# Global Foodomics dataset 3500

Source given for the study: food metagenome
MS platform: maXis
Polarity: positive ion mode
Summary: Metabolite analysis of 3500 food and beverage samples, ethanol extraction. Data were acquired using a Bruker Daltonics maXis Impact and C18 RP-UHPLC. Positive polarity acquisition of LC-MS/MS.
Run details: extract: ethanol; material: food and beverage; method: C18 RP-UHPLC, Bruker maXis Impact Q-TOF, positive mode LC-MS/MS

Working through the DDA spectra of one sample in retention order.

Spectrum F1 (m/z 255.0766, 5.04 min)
152.0766 ; intensité 5
154.0641 ; intensité 13
155.0684 ; intensité 4
181.0756 ; intensité 92 (C12H9N2+ (C2H2O3 lost))
182.0604 ; intensité 9 (C12H8NO+ (C2H3NO2 lost))
182.0792 ; intensité 15
209.0718 ; intensité 59 (C13H9N2O+ (CH2O2 lost))
227.0808 ; intensité 100 (C13H11N2O2+ (CO lost))
228.0840 ; intensité 7
255.0731 ; intensité 4
Annotation: Likely formula C14H10N2O3 ([M+H]+, ion C14H11N2O3+). Estimated probability 1.00.
Ranked candidates for C14H10N2O3 [M+H]+: 9H-Pyrido(3,4-b)indole-3-carboxylic acid, 1-acetyl-, CC(=O)c1nc(C(=O)O)cc2c1[nH]c1ccccc12: 0.15; O=C(O)c1cc2c([nH]c3ccccc32)c(C=CO)n1 (in silico): 0.10; none of these: 0.75

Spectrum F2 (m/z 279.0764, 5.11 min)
205.0758 ; intensité 100 (C14H9N2+ (C2H2O3 lost))
206.0787 ; intensité 15
233.0707 ; intensité 61 (C15H9N2O+ (CH2O2 lost))
234.0734 ; intensité 10
251.0813 ; intensité 25 (C15H11N2O2+ (CO lost))
252.0849 ; intensité 5
279.0757 ; intensité 4 (precursor)
Annotation: Likely formula C16H10N2O3 ([M+H]+, ion C16H11N2O3+). Estimated probability 0.99.
Ranked candidates for C16H10N2O3 [M+H]+: 1-(furan-3-yl)-9H-pyrido[3,4-b]indole-3-carboxylic acid, O=C(O)c1cc2c([nH]c3ccccc32)c(-c2ccoc2)n1: 0.17; Dehydroxymethylflazine, O=C(O)c1cc2c([nH]c3ccccc32)c(-c2ccco2)n1: 0.15; none of these: 0.68

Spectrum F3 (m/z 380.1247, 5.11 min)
206.0838 ; intensité 7
235.0891 ; intensité 5
263.0813 ; intensité 100 (C16H11N2O2+ (C4H7NO3 lost))
264.0848 ; intensité 13
281.0916 ; intensité 23 (C16H13N2O3+ (C4H5NO2 lost))
291.0766 ; intensité 5 (C17H11N2O3+ (C3H7NO2 lost))
309.0868 ; intensité 14 (C17H13N2O4+ (C3H5NO lost))
Annotation: Likely formula C20H17N3O5 ([M+H]+, ion C20H18N3O5+). Estimated probability 0.96.
Ranked candidates for C20H17N3O5 [M+H]+: CC(NC(=O)c1cc2c([nH]c3ccccc32)c(-c2ccc(CO)o2)n1)C(=O)O (in silico): 0.20; none of these: 0.80

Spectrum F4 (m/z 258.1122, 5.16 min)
103.0533 ; intensité 7 (C8H7+ (C7H9NO3 lost))
107.0501 ; intensité 6 (C7H7O+ (C8H9NO2 lost))
131.0015 ; intensité 23
131.0480 ; intensité 5
143.0893 ; intensité 9
149.0131 ; intensité 21
153.0699 ; intensité 5 (C12H9+ (C3H7NO3 lost))
155.0730 ; intensité 6
167.0215 ; intensité 9
168.0799 ; intensité 22 (C12H10N+ (C3H6O3 lost))
170.0963 ; intensité 100 (C12H12N+ (C3H4O3 lost))
171.0981 ; intensité 10
212.1045 ; intensité 18
216.1008 ; intensité 17
Annotation: Likely formula C15H15NO3 ([M+H]+, ion C15H16NO3+). Estimated probability 0.94.

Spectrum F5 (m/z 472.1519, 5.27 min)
235.0849 ; intensité 6
263.0814 ; intensité 100 (C16H11N2O2+)
264.0858 ; intensité 27
281.0913 ; intensité 59 (C16H13N2O3+ (C10H9NO3 lost))
282.0918 ; intensité 6
283.0973 ; intensité 6
291.0768 ; intensité 8 (C17H11N2O3+ (C9H11NO3 lost))
309.0871 ; intensité 38 (C17H13N2O4+ (C9H9NO2 lost))
310.0924 ; intensité 11
347.1883 ; intensité 5
472.1526 ; intensité 6 (precursor)
Annotation: Likely formula C26H21N3O6 ([M+H]+, ion C26H22N3O6+). Estimated probability 0.91.
Ranked candidates for C26H21N3O6 [M+H]+: O=C(NC(Cc1ccc(O)cc1)C(=O)O)c1cc2c([nH]c3ccccc32)c(-c2ccc(CO)o2)n1 (in silico): 0.21; none of these: 0.79

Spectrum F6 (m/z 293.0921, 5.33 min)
192.0807 ; intensité 7 (C14H10N+ (C3H3NO3 lost))
205.0760 ; intensité 5 (C14H9N2+ (C3H4O3 lost))
219.0916 ; intensité 50 (C15H11N2+ (C2H2O3 lost))
220.0925 ; intensité 9
232.0623 ; intensité 5
247.0863 ; intensité 100 (C16H11N2O+ (CH2O2 lost))
248.0891 ; intensité 17
265.0971 ; intensité 29 (C16H13N2O2+ (CO lost))
266.0998 ; intensité 5
Annotation: Likely formula C17H12N2O3 ([M+H]+, ion C17H13N2O3+). Estimated probability 0.99.
Ranked candidates for C17H12N2O3 [M+H]+: Cc1ccc(-c2nc(C(=O)O)cc3c2[nH]c2ccccc23)o1 (in silico): 0.17; O=C(O)Cc1c2ccccc2n2c1[nH]c(=O)c1ccccc12: 0.06; none of these: 0.77

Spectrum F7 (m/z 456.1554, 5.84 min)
206.0843 ; intensité 5
263.0811 ; intensité 100 (C16H11N2O2+ (C10H11NO3 lost))
264.0844 ; intensité 14
281.0919 ; intensité 28 (C16H13N2O3+ (C10H9NO2 lost))
282.0954 ; intensité 4
291.0746 ; intensité 6
309.0876 ; intensité 26 (C17H13N2O4+ (C9H9NO lost))
310.0890 ; intensité 8
456.1513 ; intensité 5 (precursor)
Annotation: Likely formula C26H21N3O5 ([M+H]+, ion C26H22N3O5+). Estimated probability 0.92.
Ranked candidates for C26H21N3O5 [M+H]+: O=C(NC(Cc1ccccc1)C(=O)O)c1cc2c([nH]c3ccccc32)c(-c2ccc(CO)o2)n1 (in silico): 0.21; none of these: 0.79

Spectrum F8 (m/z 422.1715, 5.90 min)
206.0843 ; intensité 5
263.0812 ; intensité 100 (C16H11N2O2+ (C7H13NO3 lost))
264.0849 ; intensité 15
281.0919 ; intensité 32 (C16H13N2O3+ (C7H11NO2 lost))
282.0967 ; intensité 6
291.0762 ; intensité 7 (C17H11N2O3+ (C6H13NO2 lost))
309.0865 ; intensité 24 (C17H13N2O4+ (C6H11NO lost))
310.0914 ; intensité 6
422.1703 ; intensité 7 (precursor)
Annotation: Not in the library, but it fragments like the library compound (CC(C)CC(NC(=O)c1cc(-c2ccccn2)nc2ccccc12)C(=O)O) offset by +58.0055 = +C2H2O2. 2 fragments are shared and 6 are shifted. Likely C23H23N3O5, observed as [M+H]+. The formula is firmer than the structure.

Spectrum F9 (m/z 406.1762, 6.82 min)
219.0898 ; intensité 13 (C12H13NO3+•)
220.0733 ; intensité 5
247.0860 ; intensité 100 (C16H11N2O+ (C7H13NO3 lost))
248.0907 ; intensité 15
265.0964 ; intensité 93 (C16H13N2O2+ (C7H11NO2 lost))
266.1031 ; intensité 11
275.0831 ; intensité 10
293.0917 ; intensité 32 (C17H13N2O3+ (C6H11NO lost))
294.0937 ; intensité 6
360.1658 ; intensité 5
406.1766 ; intensité 7 (precursor)
Annotation: Likely formula C23H23N3O4 ([M+H]+, ion C23H24N3O4+). Likely class: Carboxylic acids and derivatives. Estimated probability 0.91.

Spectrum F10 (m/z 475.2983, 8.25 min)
251.0490 ; intensité 68
252.0505 ; intensité 5
307.1086 ; intensité 100 (C16H20O4P+ (C12H24 lost))
308.1121 ; intensité 16
363.1732 ; intensité 69 (C20H28O4P+ (C8H16 lost))
364.1805 ; intensité 23 (C20H29O4P+•)
419.2323 ; intensité 9
Annotation: Likely formula C28H43O4P ([M+H]+, ion C28H44O4P+). Likely class: Organic phosphoric acids and derivatives. Estimated probability 0.90.
Ranked candidates for C28H43O4P [M+H]+: bis(2,4-ditert-butylphenyl) hydrogen phosphate, CC(C)(C)c1ccc(OP(=O)(O)Oc2ccc(C(C)(C)C)cc2C(C)(C)C)c(C(C)(C)C)c1: 0.30; bis(2,6-ditert-butylphenyl) hydrogen phosphate, CC(C)(C)c1cccc(C(C)(C)C)c1OP(=O)(O)Oc1c(C(C)(C)C)cccc1C(C)(C)C: 0.07; CC(C)(C)CC(C)(C)c1ccc(OP(=O)(O)Oc2ccc(C(C)(C)CC(C)(C)C)cc2)cc1: 0.04; bis(3,5-ditert-butylphenyl) hydrogen phosphate, CC(C)(C)c1cc(OP(=O)(O)Oc2cc(C(C)(C)C)cc(C(C)(C)C)c2)cc(C(C)(C)C)c1: 0.03; none of these: 0.56

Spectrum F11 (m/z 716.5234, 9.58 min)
95.0882 ; intensité 5
239.2404 ; intensité 5
306.2774 ; intensité 7
575.5041 ; intensité 100 (C37H67O4+ (C2H8NO4P lost))
576.5098 ; intensité 36
577.5121 ; intensité 16
578.5249 ; intensité 5
Annotation: [M+H]+ of PE 34:2, C39H74NO8P (rule-based lipid annotation).
